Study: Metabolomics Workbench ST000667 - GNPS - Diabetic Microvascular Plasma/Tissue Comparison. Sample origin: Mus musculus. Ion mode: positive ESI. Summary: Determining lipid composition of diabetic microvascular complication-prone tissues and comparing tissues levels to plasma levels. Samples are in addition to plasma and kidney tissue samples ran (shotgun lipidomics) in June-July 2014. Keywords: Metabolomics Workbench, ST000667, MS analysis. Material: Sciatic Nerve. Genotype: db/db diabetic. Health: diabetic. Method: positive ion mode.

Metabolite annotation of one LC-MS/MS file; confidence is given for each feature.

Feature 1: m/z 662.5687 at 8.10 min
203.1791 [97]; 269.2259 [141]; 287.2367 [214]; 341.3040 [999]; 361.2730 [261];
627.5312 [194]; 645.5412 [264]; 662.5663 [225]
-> DG 18:0_20:4, C41H72O5, [M+NH4]+; diacylglycerol by its class-specific fragments.
Peak assignments: 662.5663 = C41H76NO5+ precursor; 645.5412 = C41H73O5+ (loss of NH3); 627.5312 = C41H71O4+ (loss of H2O + NH3); 361.2730 = C23H37O3+; 341.3040 = C21H41O3+; 287.2367 = C20H31O+; 269.2259 = C20H29+; 203.1791 = C15H23+

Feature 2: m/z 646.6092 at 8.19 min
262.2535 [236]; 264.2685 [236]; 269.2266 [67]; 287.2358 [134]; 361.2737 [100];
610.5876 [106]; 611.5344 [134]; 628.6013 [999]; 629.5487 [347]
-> C42H80NO3+; most likely C42H79NO3 as [M+H]+. No structure assigned. Likely class: Sphingolipids. Confidence 0.94.
Peak assignments: 628.6013 = C42H78NO2+ (loss of H2O); 287.2358 = C20H31O+; 269.2266 = C20H29+; 264.2685 = C18H34N+; 262.2535 = C18H32N+

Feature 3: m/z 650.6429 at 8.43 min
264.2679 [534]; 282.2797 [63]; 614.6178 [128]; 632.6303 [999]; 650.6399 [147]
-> [M+H]+ of Cer 18:1;O2/24:0, C42H83NO3 (rule-based lipid annotation).
Peak assignments: 650.6399 = C42H84NO3+ precursor; 632.6303 = C42H82NO2+ (loss of H2O); 282.2797 = C18H36NO+; 264.2679 = C18H34N+

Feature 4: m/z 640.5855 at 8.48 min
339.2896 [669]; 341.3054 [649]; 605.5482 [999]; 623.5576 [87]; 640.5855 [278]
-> [M+NH4]+ of DG 18:0_18:1, C39H74O5 (rule-based lipid annotation).
Peak assignments: 640.5855 = C39H78NO5+ precursor; 623.5576 = C39H75O5+ (loss of NH3); 605.5482 = C39H73O4+ (loss of H2O + NH3); 341.3054 = C21H41O3+; 339.2896 = C21H39O3+

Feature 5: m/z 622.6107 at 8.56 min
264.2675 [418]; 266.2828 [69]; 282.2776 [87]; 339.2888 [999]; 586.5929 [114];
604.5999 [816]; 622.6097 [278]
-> ceramide; Cer 18:1;O2/22:0; C40H79NO3; [M+H]+.
Peak assignments: 622.6097 = C40H80NO3+ precursor; 604.5999 = C40H78NO2+ (loss of H2O); 586.5929 = C40H76NO+ (loss of 2 H2O); 339.2888 = C21H39O3+; 282.2776 = C18H36NO+; 266.2828 = C18H36N+; 264.2675 = C18H34N+

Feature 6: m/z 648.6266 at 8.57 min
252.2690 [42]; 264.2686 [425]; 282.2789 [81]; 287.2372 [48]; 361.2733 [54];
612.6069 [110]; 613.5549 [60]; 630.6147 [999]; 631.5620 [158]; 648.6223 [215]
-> [M+H]+ of Cer 18:1;O2/24:1, C42H81NO3 (rule-based lipid annotation).
Peak assignments: 648.6223 = C42H82NO3+ precursor; 630.6147 = C42H80NO2+ (loss of H2O); 612.6069 = C42H78NO+ (loss of 2 H2O); 287.2372 = C20H31O+; 282.2789 = C18H36NO+; 264.2686 = C18H34N+; 252.2690 = C17H34N+

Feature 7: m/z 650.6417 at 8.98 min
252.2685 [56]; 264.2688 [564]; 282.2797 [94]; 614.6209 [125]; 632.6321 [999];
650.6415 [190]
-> Lipid: Cer 18:1;O2/24:0 (C42H83NO3, [M+H]+).
Peak assignments: 650.6415 = C42H84NO3+ precursor; 632.6321 = C42H82NO2+ (loss of H2O); 614.6209 = C42H80NO+ (loss of 2 H2O); 282.2797 = C18H36NO+; 264.2688 = C18H34N+; 252.2685 = C17H34N+

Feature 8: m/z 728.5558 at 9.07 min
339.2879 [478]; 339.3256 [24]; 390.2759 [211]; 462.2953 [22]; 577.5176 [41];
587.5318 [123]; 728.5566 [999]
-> C41H79NO7P+; most likely C41H78NO7P as [M+H]+. No structure assigned. Likely class: Glycerophospholipids. Confidence 0.97.
Peak assignments: 728.5566 = C41H79NO7P+ precursor; 577.5176 = C37H69O4+ (loss of C4H10NO3P); 462.2953 = C23H45NO6P+; 390.2759 = C20H41NO4P+; 339.3256 = C22H43O2+; 339.2879 = C21H39O3+

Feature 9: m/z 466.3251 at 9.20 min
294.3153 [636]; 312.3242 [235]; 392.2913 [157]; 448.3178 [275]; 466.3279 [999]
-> C23H49NO6P+; most likely C23H48NO6P as [M+H]+. No structure assigned. Likely class: Glycerophospholipids. Confidence 0.98.
Peak assignments: 466.3279 = C23H49NO6P+ precursor; 448.3178 = C23H47NO5P+ (loss of H2O); 392.2913 = C20H43NO4P+ (loss of C3H6O2); 312.3242 = C20H42NO+ (loss of C3H7O5P); 294.3153 = C20H40N+ (loss of C3H9O6P)

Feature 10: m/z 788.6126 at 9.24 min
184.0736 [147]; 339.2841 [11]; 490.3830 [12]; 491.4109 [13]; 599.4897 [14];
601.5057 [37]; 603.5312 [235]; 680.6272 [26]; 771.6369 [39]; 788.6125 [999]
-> PC 36:1, C44H86NO8P, [M+H]+; phosphatidylcholine by its class-specific fragments.
Peak assignments: 788.6125 = C44H87NO8P+ precursor; 603.5312 = C39H71O4+ (loss of C5H16NO4P); 491.4109 = C31H55O4+; 184.0736 = C5H15NO4P+

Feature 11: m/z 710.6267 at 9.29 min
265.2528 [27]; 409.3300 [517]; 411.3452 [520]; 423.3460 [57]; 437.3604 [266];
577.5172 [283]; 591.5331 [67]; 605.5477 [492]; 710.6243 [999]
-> triacylglycerol; TG 40:1; C43H80O6; [M+NH4]+.
Peak assignments: 710.6243 = C43H84NO6+ precursor; 605.5477 = C39H73O4+ (loss of C4H11NO2); 591.5331 = C38H71O4+ (loss of C5H13NO2); 577.5172 = C37H69O4+ (loss of C6H15NO2); 437.3604 = C27H49O4+; 423.3460 = C26H47O4+; 411.3452 = C25H47O4+; 409.3300 = C25H45O4+; 265.2528 = C18H33O+

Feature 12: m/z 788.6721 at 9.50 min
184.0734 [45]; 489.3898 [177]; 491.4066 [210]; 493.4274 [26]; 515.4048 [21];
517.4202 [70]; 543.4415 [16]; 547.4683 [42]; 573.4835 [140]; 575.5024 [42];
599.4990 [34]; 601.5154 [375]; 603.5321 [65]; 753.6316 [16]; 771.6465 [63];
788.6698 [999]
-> triacylglycerol; TG 46:4; C49H86O6; [M+NH4]+.
Peak assignments: 788.6698 = C49H90NO6+ precursor; 771.6465 = C49H87O6+ (loss of NH3); 603.5321 = C39H71O4+ (loss of C10H19NO2); 601.5154 = C39H69O4+ (loss of C10H21NO2); 575.5024 = C37H67O4+; 573.4835 = C37H65O4+; 547.4683 = C35H63O4+; 543.4415 = C35H59O4+; 493.4274 = C31H57O4+; 491.4066 = C31H55O4+

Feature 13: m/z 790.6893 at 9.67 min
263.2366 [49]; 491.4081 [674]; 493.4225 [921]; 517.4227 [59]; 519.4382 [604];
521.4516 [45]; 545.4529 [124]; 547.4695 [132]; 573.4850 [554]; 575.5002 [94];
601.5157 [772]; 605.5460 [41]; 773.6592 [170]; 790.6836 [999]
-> Lipid: TG 46:3 (C49H88O6, [M+NH4]+). Sum composition; the individual chains are not resolved.
Peak assignments: 790.6836 = C49H92NO6+ precursor; 605.5460 = C39H73O4+ (loss of C10H19NO2); 601.5157 = C39H69O4+ (loss of C10H23NO2); 575.5002 = C37H67O4+; 573.4850 = C37H65O4+; 547.4695 = C35H63O4+; 545.4529 = C35H61O4+; 519.4382 = C33H59O4+; 517.4227 = C33H57O4+; 493.4225 = C31H57O4+; 491.4081 = C31H55O4+; 263.2366 = C18H31O+

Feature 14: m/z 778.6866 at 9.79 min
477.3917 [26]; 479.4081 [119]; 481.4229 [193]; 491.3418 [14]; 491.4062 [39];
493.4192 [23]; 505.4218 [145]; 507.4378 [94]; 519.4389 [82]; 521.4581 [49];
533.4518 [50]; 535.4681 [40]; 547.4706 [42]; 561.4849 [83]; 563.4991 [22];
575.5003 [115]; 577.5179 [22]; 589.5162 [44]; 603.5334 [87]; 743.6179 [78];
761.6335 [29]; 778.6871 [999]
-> [M+NH4]+ of TG 45:2, C48H88O6 (rule-based lipid annotation).
Peak assignments: 778.6871 = C48H92NO6+ precursor; 603.5334 = C39H71O4+ (loss of C9H21NO2); 589.5162 = C38H69O4+ (loss of C10H23NO2); 577.5179 = C37H69O4+; 575.5003 = C37H67O4+; 561.4849 = C36H65O4+; 547.4706 = C35H63O4+; 521.4581 = C33H61O4+; 519.4389 = C33H59O4+; 507.4378 = C32H59O4+; 505.4218 = C32H57O4+; 491.4062 = C31H55O4+; 481.4229 = C30H57O4+; 479.4081 = C30H55O4+; 477.3917 = C30H53O4+

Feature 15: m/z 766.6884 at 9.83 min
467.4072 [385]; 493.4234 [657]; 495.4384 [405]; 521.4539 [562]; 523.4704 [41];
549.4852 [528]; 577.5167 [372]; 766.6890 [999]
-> Lipid: TG 44:1 (C47H88O6, [M+NH4]+).
Peak assignments: 766.6890 = C47H92NO6+ precursor; 577.5167 = C37H69O4+ (loss of C10H23NO2); 549.4852 = C35H65O4+; 523.4704 = C33H63O4+; 521.4539 = C33H61O4+; 495.4384 = C31H59O4+; 493.4234 = C31H57O4+; 467.4072 = C29H55O4+

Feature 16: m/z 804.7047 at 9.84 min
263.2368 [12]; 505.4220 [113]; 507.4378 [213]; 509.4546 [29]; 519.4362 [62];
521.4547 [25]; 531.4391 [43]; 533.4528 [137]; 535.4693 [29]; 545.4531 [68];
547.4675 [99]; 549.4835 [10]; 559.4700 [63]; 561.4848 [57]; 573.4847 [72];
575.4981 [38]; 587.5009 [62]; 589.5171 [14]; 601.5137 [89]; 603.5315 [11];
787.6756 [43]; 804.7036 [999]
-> Lipid: TG 47:3 (C50H90O6, [M+NH4]+).
Peak assignments: 804.7036 = C50H94NO6+ precursor; 787.6756 = C50H91O6+ (loss of NH3); 603.5315 = C39H71O4+; 589.5171 = C38H69O4+; 587.5009 = C38H67O4+; 573.4847 = C37H65O4+; 561.4848 = C36H65O4+; 559.4700 = C36H63O4+; 545.4531 = C35H61O4+; 535.4693 = C34H63O4+; 533.4528 = C34H61O4+; 531.4391 = C34H59O4+; 521.4547 = C33H61O4+; 509.4546 = C32H61O4+; 507.4378 = C32H59O4+; 505.4220 = C32H57O4+; 263.2368 = C18H31O+

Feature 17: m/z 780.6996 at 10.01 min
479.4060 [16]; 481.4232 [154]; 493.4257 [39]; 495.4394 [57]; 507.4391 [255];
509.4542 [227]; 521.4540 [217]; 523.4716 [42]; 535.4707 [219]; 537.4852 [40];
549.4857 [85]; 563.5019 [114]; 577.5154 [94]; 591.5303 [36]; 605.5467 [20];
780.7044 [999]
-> Lipid: TG 45:1 (C48H90O6, [M+NH4]+).
Peak assignments: 780.7044 = C48H94NO6+ precursor; 605.5467 = C39H73O4+ (loss of C9H21NO2); 577.5154 = C37H69O4+; 563.5019 = C36H67O4+; 549.4857 = C35H65O4+; 537.4852 = C34H65O4+; 535.4707 = C34H63O4+; 523.4716 = C33H63O4+; 521.4540 = C33H61O4+; 509.4542 = C32H61O4+; 507.4391 = C32H59O4+; 495.4394 = C31H59O4+; 493.4257 = C31H57O4+; 481.4232 = C30H57O4+; 479.4060 = C30H55O4+

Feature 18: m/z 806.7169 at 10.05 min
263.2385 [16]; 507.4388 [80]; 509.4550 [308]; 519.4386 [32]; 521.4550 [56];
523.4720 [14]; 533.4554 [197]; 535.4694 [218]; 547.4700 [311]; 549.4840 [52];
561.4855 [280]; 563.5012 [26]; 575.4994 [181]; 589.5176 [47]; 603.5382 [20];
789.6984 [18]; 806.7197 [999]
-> [M+NH4]+ of TG 47:2, C50H92O6 (rule-based lipid annotation).
Peak assignments: 806.7197 = C50H96NO6+ precursor; 789.6984 = C50H93O6+ (loss of NH3); 603.5382 = C39H71O4+; 589.5176 = C38H69O4+; 575.4994 = C37H67O4+; 563.5012 = C36H67O4+; 561.4855 = C36H65O4+; 549.4840 = C35H65O4+; 547.4700 = C35H63O4+; 535.4694 = C34H63O4+; 533.4554 = C34H61O4+; 523.4720 = C33H63O4+; 521.4550 = C33H61O4+; 519.4386 = C33H59O4+; 509.4550 = C32H61O4+; 507.4388 = C32H59O4+; 263.2385 = C18H31O+

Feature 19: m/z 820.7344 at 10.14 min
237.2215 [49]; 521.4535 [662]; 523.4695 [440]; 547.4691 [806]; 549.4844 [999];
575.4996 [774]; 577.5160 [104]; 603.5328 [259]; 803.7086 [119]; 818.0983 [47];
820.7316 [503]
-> Lipid: TG 48:2 (C51H94O6, [M+NH4]+).
Peak assignments: 820.7316 = C51H98NO6+ precursor; 803.7086 = C51H95O6+ (loss of NH3); 603.5328 = C39H71O4+; 577.5160 = C37H69O4+; 575.4996 = C37H67O4+; 549.4844 = C35H65O4+; 547.4691 = C35H63O4+; 523.4695 = C33H63O4+; 521.4535 = C33H61O4+; 237.2215 = C16H29O+

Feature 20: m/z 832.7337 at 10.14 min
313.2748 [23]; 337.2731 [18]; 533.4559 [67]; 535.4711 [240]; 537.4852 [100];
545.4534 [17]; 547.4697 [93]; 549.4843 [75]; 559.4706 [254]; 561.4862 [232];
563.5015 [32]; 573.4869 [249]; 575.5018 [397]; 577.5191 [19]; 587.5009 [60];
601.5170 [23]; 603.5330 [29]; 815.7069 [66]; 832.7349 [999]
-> Lipid: TG 49:3 (C52H94O6, [M+NH4]+).
Peak assignments: 832.7349 = C52H98NO6+ precursor; 815.7069 = C52H95O6+ (loss of NH3); 603.5330 = C39H71O4+; 601.5170 = C39H69O4+; 587.5009 = C38H67O4+; 577.5191 = C37H69O4+; 575.5018 = C37H67O4+; 573.4869 = C37H65O4+; 563.5015 = C36H67O4+; 561.4862 = C36H65O4+; 559.4706 = C36H63O4+; 549.4843 = C35H65O4+; 547.4697 = C35H63O4+; 545.4534 = C35H61O4+; 537.4852 = C34H65O4+; 535.4711 = C34H63O4+; 533.4559 = C34H61O4+; 337.2731 = C21H37O3+; 313.2748 = C19H37O3+
